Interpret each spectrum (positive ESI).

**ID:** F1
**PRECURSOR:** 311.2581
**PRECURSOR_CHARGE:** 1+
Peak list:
311.257[100%] C19H35O3+ (precursor)
95.085[13%] C7H11+
83.085[10%] C6H11+
121.101[7%] C9H13+
97.101[6%] C7H13+
135.117[5%] C10H15+
69.070[4%] C5H9+
$$$$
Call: Ion formula C19H35O3+; adduct and structure open. Eluted at 870 s.

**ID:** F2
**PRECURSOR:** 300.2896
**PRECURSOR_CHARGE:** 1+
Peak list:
300.289[100%] C18H38NO2+ (precursor)
283.263[15%] C18H35O2+ (loss of NH3)
95.085[12%] C7H11+
81.070[5%] C6H9+
109.101[4%] C8H13+
67.054[2%] C5H7+
$$$$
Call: Ion formula C18H38NO2+; adduct and structure open. Eluted at 878 s.

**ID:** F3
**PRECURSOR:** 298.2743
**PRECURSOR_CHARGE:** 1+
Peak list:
298.274[100%] C18H36NO2+ (precursor)
81.070[14%] C6H9+
95.085[14%] C7H11+
281.246[12%] C18H33O2+ (loss of NH3)
121.102[7%] C9H13+
107.085[5%] C8H11+
$$$$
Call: Ion formula C18H36NO2+; adduct and structure open. Eluted at 808 s.

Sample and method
Sample origin: Pseudoalteromonas
Mass spectrometer: impact II
Study design: Bacteria isolated from Scleractinia corals were cultured on agar or in broth and extracted, either wet or lyophilized. Extracts were tested for activity against pathogenic Vibrio, relevant to Stony Coral Tissue Loss Disease. Media, solvent and LC-MS blanks are included.
Preparation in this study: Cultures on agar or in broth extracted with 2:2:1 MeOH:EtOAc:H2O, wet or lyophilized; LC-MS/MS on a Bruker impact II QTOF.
Run details: extract: Lyophilized; medium: agar; strain: Of7-H1
Study: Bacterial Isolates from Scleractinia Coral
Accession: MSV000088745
